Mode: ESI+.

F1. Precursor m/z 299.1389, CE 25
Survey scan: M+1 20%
['299.1389' '100' "precursor"; '240.1254' '7' "C15H16N2O+•"; '202.0777' '6'; '212.1309' '5' "C14H16N2+•"; '271.1451' '5'; '257.1283' '4' "C15H17N2O2+ (C2H2O lost)"; '89.0598' '4'; '239.1175' '3' "C15H15N2O+ (C2H4O2 lost)"; '226.1105' '3' "C14H14N2O+•"; '135.0362' '2'; '163.9911' '2'; '103.9509' '2']
What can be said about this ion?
Ion formula probably C17H19N2O3+. Elutes at 15.6 min.

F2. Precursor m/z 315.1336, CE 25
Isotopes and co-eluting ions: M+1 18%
['227.1179' '100' "C14H15N2O+ (C3H4O3 lost)"; '255.1128' '89' "C15H15N2O2+ (C2H4O2 lost)"; '287.1390' '71' "C16H19N2O3+ (CO lost)"; '269.1286' '69' "C16H17N2O2+ (CH2O2 lost)"; '297.1234' '64' "C17H17N2O3+ (H2O lost)"; '298.1270' '36'; '299.1390' '36'; '228.1213' '36'; '256.1161' '34'; '315.1339' '34' "precursor"; '288.1425' '29'; '270.1319' '28'; '210.0915' '20' "C14H12NO+"; '272.1156' '20' "C15H16N2O3+•"]
What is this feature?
C17H19N2O4+; most likely C17H18N2O4 as [M+H]+. No structure assigned. Class: Tetrapyrroles and derivatives. Elutes at 15.7 min.
Candidates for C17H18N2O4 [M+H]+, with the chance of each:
C=CC1=C(C)C(=O)NC1=Cc1[nH]c(C=O)c(CCC(=O)O)c1C, p=0.18
C=CC1=C(C)C(=Cc2[nH]c(C=O)c(CCC(=O)O)c2C)NC1=O, p=0.09
none of these, p=0.73

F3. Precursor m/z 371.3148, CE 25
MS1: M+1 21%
['129.0545' '100' "C6H9O3+"; '147.0650' '78' "C6H11O4+"; '111.0440' '58' "C6H7O2+"; '101.0597' '34' "C5H9O2+"; '71.0856' '12' "C5H11+"; '259.1903' '5' "C14H27O4+ (piece *OC(=O)CCCCC(=O)OCC(CC)CCCC)"; '130.0581' '4'; '148.0685' '3'; '241.1797' '3' "C14H25O3+ (piece *C(=O)CCCCC(=O)OCC(CC)CCCC)"; '83.0492' '3' "C5H7O+"; '112.0475' '3']
Best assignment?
[M+H]+, C22H42O4, CCC(CCCC)COC(=O)CCCCC(=O)OCC(CC)CCCC, Di(2-ethylhexyl) adipate [level 2]. Compound class: Lipids and lipid-like molecules > Fatty Acyls. Elutes at 15.7 min.

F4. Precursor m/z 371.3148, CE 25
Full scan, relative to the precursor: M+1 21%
['129.0544' '100' "C6H9O3+"; '147.0650' '72' "C6H11O4+"; '111.0440' '58' "C6H7O2+"; '101.0596' '37' "C5H9O2+"; '130.0579' '14'; '71.0855' '12' "C5H11+"; '148.0684' '10'; '112.0474' '8'; '102.0630' '4'; '259.1905' '4' "C14H27O4+ (piece *OC(=O)CCCCC(=O)OCC(CC)CCCC)"; '83.0491' '4' "C5H7O+"; '241.1799' '3' "C14H25O3+ (piece *C(=O)CCCCC(=O)OCC(CC)CCCC)"]
Annotation?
Level 2: Di(2-ethylhexyl) adipate | C22H42O4 | [M+H]+ | CCCCC(CC)COC(=O)CCCCC(=O)OCC(CC)CCCC A positional isomer or stereoisomer could give the same spectrum. Belongs to Lipids and lipid-like molecules > Fatty Acyls. Elutes at 15.8 min.

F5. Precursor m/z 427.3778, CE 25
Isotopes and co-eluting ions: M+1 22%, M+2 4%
['129.0545' '100' "C6H9O3+"; '111.0440' '65' "C6H7O2+"; '269.2112' '63' "C16H29O3+"; '147.0650' '63' "C6H11O4+"; '71.0855' '55' "C5H11+"; '85.1012' '53' "C6H13+"; '101.0596' '35' "C5H9O2+"; '167.0554' '21'; '149.0446' '15'; '287.2225' '15' "C16H31O4+"; '202.0777' '14'; '270.2147' '12'; '249.0571' '8'; '128.0447' '6']
What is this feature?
C26H51O4+; most likely C26H50O4 as [M+H]+. No structure assigned. Class: Fatty Acyls. Elutes at 15.8 min.
Candidates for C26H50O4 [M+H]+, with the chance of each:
bis(8-methylnonyl) hexanedioate, CC(C)CCCCCCCOC(=O)CCCCC(=O)OCCCCCCCC(C)C, p=0.21
didecyl hexanedioate, CCCCCCCCCCOC(=O)CCCCC(=O)OCCCCCCCCCC, p=0.05
CC(C)CCCC(C)CCOC(=O)CCCCC(=O)OCCC(C)CCCC(C)C (in silico), p=0.04
bis(5-methyl-2-propan-2-ylhexyl) hexanedioate, CC(C)CCC(COC(=O)CCCCC(=O)OCC(CCC(C)C)C(C)C)C(C)C, p=0.04
bis(2-ethyloctyl) hexanedioate, CCCCCCC(CC)COC(=O)CCCCC(=O)OCC(CC)CCCCCC, p=0.04
none of these, p=0.62

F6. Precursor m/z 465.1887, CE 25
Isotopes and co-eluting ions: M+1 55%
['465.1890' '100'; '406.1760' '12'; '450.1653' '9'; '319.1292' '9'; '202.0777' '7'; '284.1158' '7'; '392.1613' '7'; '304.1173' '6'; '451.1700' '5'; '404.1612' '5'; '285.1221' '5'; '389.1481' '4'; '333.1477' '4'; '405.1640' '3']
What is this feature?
Unknown. Elutes at 15.8 min.

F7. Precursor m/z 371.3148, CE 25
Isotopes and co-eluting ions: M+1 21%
['129.0545' '100' "C6H9O3+"; '147.0650' '78' "C6H11O4+"; '111.0440' '60' "C6H7O2+"; '101.0597' '35' "C5H9O2+"; '71.0856' '12' "C5H11+"; '259.1903' '5' "C14H27O4+ (piece *OC(=O)CCCCC(=O)OCC(CC)CCCC)"; '130.0581' '4'; '148.0685' '3'; '241.1796' '3' "C14H25O3+ (piece *C(=O)CCCCC(=O)OCC(CC)CCCC)"; '83.0492' '3' "C5H7O+"; '112.0474' '2']
Which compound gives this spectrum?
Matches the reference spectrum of Di(2-ethylhexyl) adipate. Formula C22H42O4, ion [M+H]+, structure C(CCCC(=O)OCC(CC)CCCC)C(=O)OCC(CC)CCCC. No standard was run, so an isomer is possible. Compound class: Fatty Acyls. Elutes at 15.9 min.

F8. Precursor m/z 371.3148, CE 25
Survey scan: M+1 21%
['129.0545' '100' "C6H9O3+"; '147.0650' '70' "C6H11O4+"; '111.0440' '59' "C6H7O2+"; '101.0597' '39' "C5H9O2+"; '130.0580' '14'; '71.0856' '12' "C5H11+"; '148.0685' '10'; '112.0475' '8'; '102.0631' '4'; '259.1904' '4' "C14H27O4+ (piece *OC(=O)CCCCC(=O)OCC(CC)CCCC)"; '83.0492' '4' "C5H7O+"; '355.2632' '3'; '241.1798' '3' "C14H25O3+ (piece *C(=O)CCCCC(=O)OCC(CC)CCCC)"]
What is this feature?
Neutral formula C22H42O4 ([M+H]+); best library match Di(2-ethylhexyl) adipate, SMILES CCCCC(CC)COC(=O)CCCCC(=O)OCC(CC)CCCC. Stereochemistry is not determined. Elutes at 15.9 min.

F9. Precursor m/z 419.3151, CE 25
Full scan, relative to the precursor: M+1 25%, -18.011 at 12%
['149.0232' '100' "C8H5O3+"; '401.3052' '75' "C26H41O3+ (H2O lost)"; '71.0856' '61' "C5H11+"; '85.1012' '51' "C6H13+"; '202.0777' '24'; '419.3159' '22' "precursor"; '253.1946' '15'; '145.0856' '14' "C7H13O3+"; '127.1482' '12' "C9H19+"; '347.2738' '10' "C26H35+ (H8O4 lost)"; '193.0134' '10'; '212.0439' '9'; '174.1015' '9'; '150.0262' '9']
Identity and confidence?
Ion formula C26H43O4+; adduct and structure open. Class: Benzene and substituted derivatives. Elutes at 15.9 min.

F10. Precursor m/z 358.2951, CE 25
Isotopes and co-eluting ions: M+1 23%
['358.2949' '100' "precursor"; '85.0285' '100' "C4H5O2+"; '299.2214' '16' "C17H31O4+ (C3H9N lost)"; '86.0319' '9'; '300.2249' '7'; '197.1901' '6' "C13H25O+"; '202.0777' '5'; '144.1019' '5' "C7H14NO2+"; '239.1456' '4'; '71.0858' '3'; '150.9328' '3'; '342.8085' '2'; '198.1934' '2'; '155.1433' '2']
What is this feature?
[M+H]+ of CAR 13:0, C20H39NO4 (rule-based lipid annotation). Branching and the place of the chain on the backbone are not determined. Elutes at 16.0 min.

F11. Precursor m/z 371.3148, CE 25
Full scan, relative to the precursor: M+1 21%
['129.0545' '100' "C6H9O3+"; '147.0650' '77' "C6H11O4+"; '111.0440' '60' "C6H7O2+"; '101.0597' '34' "C5H9O2+"; '71.0856' '13' "C5H11+"; '259.1903' '5' "C14H27O4+ (piece *OC(=O)CCCCC(=O)OCC(CC)CCCC)"; '130.0580' '4'; '148.0685' '3'; '241.1797' '3' "C14H25O3+ (piece *C(=O)CCCCC(=O)OCC(CC)CCCC)"; '83.0492' '3' "C5H7O+"; '112.0475' '2']
Identity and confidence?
Level 2: Di(2-ethylhexyl) adipate | C22H42O4 | [M+H]+ | CCCCC(CC)COC(=O)CCCCC(=O)OCC(CC)CCCC A positional isomer or stereoisomer could give the same spectrum. Elutes at 16.0 min.

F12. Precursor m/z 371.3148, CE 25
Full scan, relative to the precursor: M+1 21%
['129.0544' '100' "C6H9O3+"; '147.0650' '70' "C6H11O4+"; '111.0440' '60' "C6H7O2+"; '101.0596' '41' "C5H9O2+"; '130.0579' '14'; '71.0855' '13' "C5H11+"; '148.0684' '11'; '112.0474' '8'; '102.0630' '5'; '83.0491' '4' "C5H7O+"; '259.1904' '3' "C14H27O4+ (piece *OC(=O)CCCCC(=O)OCC(CC)CCCC)"; '355.2633' '3'; '241.1797' '3' "C14H25O3+ (piece *C(=O)CCCCC(=O)OCC(CC)CCCC)"]
Which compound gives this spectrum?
Putatively Di(2-ethylhexyl) adipate (C22H42O4, [M+H]+): CCCCC(CC)COC(=O)CCCCC(=O)OCC(CC)CCCC Stereochemistry is not determined. Compound class: Fatty Acyls. Elutes at 16.0 min.

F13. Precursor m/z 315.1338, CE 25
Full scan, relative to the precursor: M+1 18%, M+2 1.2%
['227.1178' '100' "C14H15N2O+ (C3H4O3 lost)"; '287.1390' '88' "C16H19N2O3+ (CO lost)"; '255.1129' '87' "C15H15N2O2+ (C2H4O2 lost)"; '297.1234' '71' "C17H17N2O3+ (H2O lost)"; '269.1284' '60' "C16H17N2O2+ (CH2O2 lost)"; '315.1337' '39' "precursor"; '253.1335' '16' "C16H17N2O+ (CH2O3 lost)"; '228.1213' '11'; '288.1426' '11'; '270.1319' '10'; '256.1160' '9'; '202.0777' '8'; '298.1266' '8'; '241.1337' '7' "C15H17N2O+ (C2H2O3 lost)"]
Identity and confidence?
C17H19N2O4+; most likely C17H18N2O4 as [M+H]+. No structure assigned. Elutes at 16.1 min.

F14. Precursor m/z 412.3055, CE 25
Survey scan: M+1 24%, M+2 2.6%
['412.3056' '100' "precursor"; '85.0285' '14' "C4H5O2+"; '191.1794' '12' "C14H23+"; '121.1012' '10' "C9H13+"; '109.1012' '7' "C8H13+"; '135.1168' '7' "C10H15+"; '129.0545' '5' "C6H9O3+"; '95.0856' '5' "C7H11+"; '202.0777' '5'; '192.1826' '5'; '71.0857' '5' "C5H11+"; '111.0444' '4' "C6H7O2+"; '251.2007' '4' "C16H27O2+"; '209.1900' '4' "C14H25O+"]
Annotation?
Lipid: CAR 16:2;O (C23H41NO5, [M+H]+). The places of the oxygens and of any double bond are not determined. Elutes at 16.1 min.

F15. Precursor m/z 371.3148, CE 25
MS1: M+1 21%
['129.0545' '100' "C6H9O3+"; '147.0650' '76' "C6H11O4+"; '111.0440' '59' "C6H7O2+"; '101.0596' '34' "C5H9O2+"; '71.0856' '13' "C5H11+"; '259.1905' '5' "C14H27O4+ (piece *OC(=O)CCCCC(=O)OCC(CC)CCCC)"; '130.0580' '4'; '148.0685' '3'; '83.0492' '3' "C5H7O+"; '241.1797' '3' "C14H25O3+ (piece *C(=O)CCCCC(=O)OCC(CC)CCCC)"; '112.0474' '2']
Identity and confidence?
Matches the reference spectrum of Di(2-ethylhexyl) adipate. Formula C22H42O4, ion [M+H]+, structure CCCCC(CC)COC(=O)CCCCC(=O)OCC(CC)CCCC. Elutes at 16.2 min.

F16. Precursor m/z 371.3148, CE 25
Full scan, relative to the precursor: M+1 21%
['129.0544' '100' "C6H9O3+"; '147.0649' '81' "C6H11O4+"; '111.0439' '57' "C6H7O2+"; '101.0596' '39' "C5H9O2+"; '130.0579' '14'; '71.0855' '13' "C5H11+"; '148.0684' '12'; '112.0474' '8'; '102.0630' '4'; '259.1905' '4' "C14H27O4+"; '83.0492' '4' "C5H7O+"; '355.2631' '3'; '241.1796' '2' "C14H25O3+"]
Identity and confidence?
Tentative: Di(2-ethylhexyl) adipate (C22H42O4, [M+H]+), CCCCC(CC)COC(=O)CCCCC(=O)OCC(CC)CCCC, or a close isomer. Compound class: Lipids and lipid-like molecules > Fatty Acyls. Elutes at 16.2 min.

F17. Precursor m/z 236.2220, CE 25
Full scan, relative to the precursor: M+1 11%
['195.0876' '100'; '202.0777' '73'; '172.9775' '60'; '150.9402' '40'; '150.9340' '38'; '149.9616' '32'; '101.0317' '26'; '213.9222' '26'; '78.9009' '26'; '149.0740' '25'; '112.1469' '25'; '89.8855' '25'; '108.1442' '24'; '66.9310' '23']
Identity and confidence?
No confident match or formula. Elutes at 16.3 min.

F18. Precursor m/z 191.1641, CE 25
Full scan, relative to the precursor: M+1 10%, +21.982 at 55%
['59.0492' '100' "C3H7O+"; '108.9042' '20'; '149.9307' '8'; '57.0699' '5' "C4H9+"; '149.0232' '5'; '117.0910' '4'; '57.0335' '4']
Identity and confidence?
C10H23O3+; most likely C10H22O3 as [M+H]+. No structure assigned. Elutes at 16.3 min.
Candidates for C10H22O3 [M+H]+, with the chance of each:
1-(1-butoxypropan-2-yloxy)propan-2-ol, CCCCOCC(C)OCC(C)O, p=0.19
2-(2-butoxypropoxy)propan-1-ol, CCCCOC(C)COC(C)CO, p=0.03
none of these, p=0.78

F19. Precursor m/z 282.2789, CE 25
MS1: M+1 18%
['282.2791' '100' "precursor"; '252.2686' '13' "C17H34N+ (CH2O lost)"; '264.2685' '10' "C18H34N+ (H2O lost)"; '253.2720' '8'; '265.2718' '6'; '69.0700' '6' "C5H9+"; '56.0496' '5' "C3H6N+"; '95.0857' '5' "C7H11+"; '83.0857' '5' "C6H11+"; '81.0701' '5' "C6H9+"; '266.2840' '4'; '57.0700' '3' "C4H9+"; '97.1012' '3' "C7H13+"; '121.1011' '3' "C9H13+"]
What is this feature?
Ion formula C18H36NO+; adduct and structure open. Elutes at 16.5 min.

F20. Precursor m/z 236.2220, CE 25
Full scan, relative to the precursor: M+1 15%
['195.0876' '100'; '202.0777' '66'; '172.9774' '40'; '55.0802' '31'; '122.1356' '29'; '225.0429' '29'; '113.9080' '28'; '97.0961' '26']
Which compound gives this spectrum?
Unassigned. Elutes at 16.5 min.

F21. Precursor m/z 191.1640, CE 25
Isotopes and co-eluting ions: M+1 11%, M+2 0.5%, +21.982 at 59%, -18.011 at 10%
['59.0492' '100' "C3H7O+"; '57.0699' '19' "C4H9+"; '60.0526' '7']
What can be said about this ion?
C10H23O3+; most likely C10H22O3 as [M+H]+. No structure assigned. Class: Organooxygen compounds. Elutes at 16.5 min.
Candidates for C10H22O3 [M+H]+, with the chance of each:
1-(1-butoxypropan-2-yloxy)propan-2-ol, CCCCOCC(C)OCC(C)O, p=0.24
2-(2-butoxypropoxy)propan-1-ol, CCCCOC(C)COC(C)CO, p=0.05
3-(3-butoxypropoxy)propan-1-ol, CCCCOCCCOCCCO (in silico), p=0.03
none of these, p=0.68

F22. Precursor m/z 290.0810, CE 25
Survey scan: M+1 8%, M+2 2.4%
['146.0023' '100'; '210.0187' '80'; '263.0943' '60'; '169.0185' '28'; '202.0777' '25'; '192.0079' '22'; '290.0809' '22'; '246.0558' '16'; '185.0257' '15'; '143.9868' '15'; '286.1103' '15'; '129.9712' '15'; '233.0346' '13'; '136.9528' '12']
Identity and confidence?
No annotation. Elutes at 16.6 min.

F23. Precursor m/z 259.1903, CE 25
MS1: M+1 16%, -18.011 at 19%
['129.0546' '100' "C6H9O3+"; '101.0596' '86' "C5H9O2+"; '147.0651' '78' "C6H11O4+"; '111.0440' '69' "C6H7O2+"; '58.0652' '68'; '202.0777' '26'; '217.9565' '25'; '71.0857' '20' "C5H11+"; '212.9513' '19'; '57.0700' '19' "C4H9+"; '83.0493' '16' "C5H7O+"; '55.0543' '14' "C4H7+"; '194.9410' '13'; '184.9559' '13']
Which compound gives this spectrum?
C14H27O4+; most likely C14H26O4 as [M+H]+. No structure assigned. Elutes at 16.7 min.
Candidates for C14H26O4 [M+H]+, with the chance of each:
Mono(2-ethylhexyl) adipate, CCCCC(CC)COC(=O)CCCCC(=O)O, p=0.11
Diisobutyl adipate, CC(C)COC(=O)CCCCC(=O)OCC(C)C, p=0.06
dibutyladipate, CCCCOC(=O)CCCCC(=O)OCCCC, p=0.04
none of these, p=0.79

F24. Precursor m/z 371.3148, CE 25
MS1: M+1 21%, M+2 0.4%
['129.0544' '100' "C6H9O3+"; '147.0649' '75' "C6H11O4+"; '111.0439' '56' "C6H7O2+"; '101.0596' '33' "C5H9O2+"; '71.0855' '12' "C5H11+"; '259.1904' '5' "C14H27O4+ (piece *OC(=O)CCCCC(=O)OCC(CC)CCCC)"; '130.0579' '4'; '148.0684' '3'; '241.1796' '3' "C14H25O3+ (piece *C(=O)CCCCC(=O)OCC(CC)CCCC)"; '83.0491' '2' "C5H7O+"; '112.0474' '2']
What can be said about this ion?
Putatively Di(2-ethylhexyl) adipate (C22H42O4, [M+H]+): CCCCC(CC)COC(=O)CCCCC(=O)OCC(CC)CCCC. Class: Lipids and lipid-like molecules / Fatty Acyls. Elutes at 16.7 min.

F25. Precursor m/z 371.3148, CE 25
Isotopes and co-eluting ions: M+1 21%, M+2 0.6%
['129.0546' '100' "C6H9O3+"; '147.0651' '80' "C6H11O4+"; '111.0441' '57' "C6H7O2+"; '101.0597' '40' "C5H9O2+"; '130.0580' '15'; '71.0857' '13' "C5H11+"; '148.0685' '12'; '85.0285' '10'; '112.0475' '8'; '259.1903' '4' "C14H27O4+"; '102.0631' '4'; '83.0493' '4' "C5H7O+"; '241.1798' '3' "C14H25O3+"]
Identity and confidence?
Tentative: Di(2-ethylhexyl) adipate (C22H42O4, [M+H]+), C(CC)(CCCC)COC(=O)CCCCC(=O)OCC(CC)CCCC, or a close isomer. Compound class: Fatty Acyls. Elutes at 16.7 min.

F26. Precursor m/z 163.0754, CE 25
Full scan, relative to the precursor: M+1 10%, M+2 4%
['105.0334' '100' "C7H5O+ (C3H6O lost)"; '163.0753' '32' "precursor"; '73.0284' '32' "C3H5O2+ (C7H6 lost)"; '116.0704' '25'; '89.0597' '24'; '57.0700' '19'; '145.0645' '12' "C10H9O+ (H2O lost)"; '127.0183' '12'; '150.9328' '12'; '100.0244' '10'; '150.9442' '8'; '107.0706' '8'; '67.0811' '8'; '150.9128' '7']
Identity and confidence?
Ion formula C10H11O2+; adduct and structure open. Elutes at 16.9 min.
Candidates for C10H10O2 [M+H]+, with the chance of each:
Benzoylacetone, CC(=O)CC(=O)c1ccccc1, p=0.47
Allyl benzoate, C=CCOC(=O)c1ccccc1, p=0.10
none of these, p=0.43

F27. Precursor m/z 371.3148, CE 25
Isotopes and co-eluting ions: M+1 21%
['129.0544' '100' "C6H9O3+"; '147.0649' '78' "C6H11O4+"; '111.0439' '58' "C6H7O2+"; '101.0596' '35' "C5H9O2+"; '71.0855' '13' "C5H11+"; '259.1903' '5' "C14H27O4+ (piece *OC(=O)CCCCC(=O)OCC(CC)CCCC)"; '130.0580' '4'; '241.1797' '3' "C14H25O3+ (piece *C(=O)CCCCC(=O)OCC(CC)CCCC)"; '148.0684' '3'; '83.0492' '3' "C5H7O+"; '112.0474' '2']
What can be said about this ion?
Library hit: Di(2-ethylhexyl) adipate; C22H42O4; [M+H]+; CCCCC(CC)COC(=O)CCCCC(=O)OCC(CC)CCCC. A positional isomer or stereoisomer could give the same spectrum. (Fatty Acyls). Elutes at 17.0 min.

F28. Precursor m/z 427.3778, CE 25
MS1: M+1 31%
['129.0546' '100' "C6H9O3+"; '269.2114' '62' "C16H29O3+"; '111.0440' '53' "C6H7O2+"; '85.1012' '48' "C6H13+"; '147.0651' '48' "C6H11O4+"; '71.0855' '46' "C5H11+"; '101.0596' '35' "C5H9O2+"; '167.0553' '21'; '149.0443' '14'; '202.0777' '14'; '287.2227' '10'; '150.9339' '8'; '99.1169' '6' "C7H15+"; '312.6624' '5']
Which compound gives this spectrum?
C26H51O4+; most likely C26H50O4 as [M+H]+. No structure assigned. Class: Fatty Acyls. Elutes at 17.0 min.
Candidates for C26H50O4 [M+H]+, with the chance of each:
bis(8-methylnonyl) hexanedioate, CC(C)CCCCCCCOC(=O)CCCCC(=O)OCCCCCCCC(C)C, p=0.21
didecyl hexanedioate, CCCCCCCCCCOC(=O)CCCCC(=O)OCCCCCCCCCC, p=0.05
CC(C)CCCC(C)CCOC(=O)CCCCC(=O)OCCC(C)CCCC(C)C (in silico), p=0.04
bis(5-methyl-2-propan-2-ylhexyl) hexanedioate, CC(C)CCC(COC(=O)CCCCC(=O)OCC(CCC(C)C)C(C)C)C(C)C, p=0.04
bis(2-ethyloctyl) hexanedioate, CCCCCCC(CC)COC(=O)CCCCC(=O)OCC(CC)CCCCCC, p=0.04
none of these, p=0.62

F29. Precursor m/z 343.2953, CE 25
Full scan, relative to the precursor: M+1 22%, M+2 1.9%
['240.2321' '100' "C15H30NO+"; '241.2355' '41'; '343.2958' '3' "precursor"; '242.2384' '2']
Identity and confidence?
Ion formula C19H39N2O3+; adduct and structure open. Class: Carboxylic acids and derivatives. Elutes at 17.1 min.

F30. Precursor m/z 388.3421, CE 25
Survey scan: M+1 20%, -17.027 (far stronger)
['129.0546' '100' "C6H9O3+"; '147.0650' '89' "C6H11O4+"; '111.0440' '52' "C6H7O2+"; '388.3421' '30' "precursor"; '269.2475' '28' "C17H33O2+"; '101.0596' '22' "C5H9O2+"; '259.1906' '20' "C14H27O4+"; '255.2321' '13' "C16H31O2+"; '202.0777' '13'; '371.3148' '11' "C22H43O4+ (NH3 lost)"; '71.0856' '10' "C5H11+"; '241.1799' '9'; '133.0860' '9'; '371.2274' '9']
What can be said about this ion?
[M+NH4]+ of C22H42O4: Di(2-ethylhexyl) adipate, CCCCC(CC)COC(=O)CCCCC(=O)OCC(CC)CCCC, or an isomer much like it. Class: Fatty Acyls. Elutes at 17.1 min.
Candidates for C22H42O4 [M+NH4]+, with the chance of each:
Di(2-ethylhexyl) adipate, CCCCC(CC)COC(=O)CCCCC(=O)OCC(CC)CCCC, p=0.44
none of these, p=0.56

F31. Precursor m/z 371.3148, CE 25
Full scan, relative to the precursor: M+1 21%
['129.0544' '100' "C6H9O3+"; '147.0649' '80' "C6H11O4+"; '111.0439' '58' "C6H7O2+"; '101.0596' '34' "C5H9O2+"; '71.0855' '12' "C5H11+"; '259.1904' '6' "C14H27O4+ (piece *OC(=O)CCCCC(=O)OCC(CC)CCCC)"; '130.0581' '4'; '241.1797' '3' "C14H25O3+ (piece *C(=O)CCCCC(=O)OCC(CC)CCCC)"; '148.0684' '3'; '83.0492' '2' "C5H7O+"; '112.0474' '2']
What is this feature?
[M+H]+, C22H42O4, CCCCC(CC)COC(=O)CCCCC(=O)OCC(CC)CCCC, Di(2-ethylhexyl) adipate [level 2]. Class: Fatty Acyls. Elutes at 17.1 min.

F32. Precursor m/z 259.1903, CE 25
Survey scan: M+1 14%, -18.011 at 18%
['129.0546' '100' "C6H9O3+"; '101.0596' '97' "C5H9O2+"; '111.0440' '90' "C6H7O2+"; '147.0651' '80' "C6H11O4+"; '202.0777' '27'; '212.9514' '21'; '71.0856' '20' "C5H11+"; '217.9570' '20'; '194.9403' '19'; '57.0700' '17' "C4H9+"; '83.0491' '15' "C5H7O+"; '184.9557' '14'; '223.1056' '11'; '162.1316' '11']
Which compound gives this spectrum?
Ion formula C14H27O4+; adduct and structure open. Class: Fatty Acyls. Elutes at 17.1 min.

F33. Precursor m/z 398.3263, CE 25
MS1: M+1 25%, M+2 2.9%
['398.3264' '100' "precursor"; '85.0285' '79' "C4H5O2+"; '129.0547' '8' "C6H9O3+"; '339.2530' '6' "C20H35O4+ (C3H9N lost)"; '111.0441' '6' "C6H7O2+"; '255.1957' '6' "C15H27O3+"; '71.0857' '6' "C5H11+"; '147.0652' '6' "C6H11O4+"; '86.0319' '5'; '144.1019' '4' "C7H14NO2+"; '101.0596' '4' "C5H9O2+"; '202.0777' '3'; '340.2565' '3'; '85.1012' '3']
What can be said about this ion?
Level 3: CAR 16:1 | C23H43NO4 | [M+H]+. Elutes at 17.2 min.

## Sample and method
Organism: Homo sapiens
Mass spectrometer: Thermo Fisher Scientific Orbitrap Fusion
Material: infant stool
Clinical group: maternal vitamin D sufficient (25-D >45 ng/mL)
Extract: methanol
Sample: chromatography: Reversed phase; Phenomenex Luna C18 (100 mm x 1 mm, 3-micron, 100 angstrom Pore); vitamin d status: High; sample source: Infant Stool MS Ionization
Title: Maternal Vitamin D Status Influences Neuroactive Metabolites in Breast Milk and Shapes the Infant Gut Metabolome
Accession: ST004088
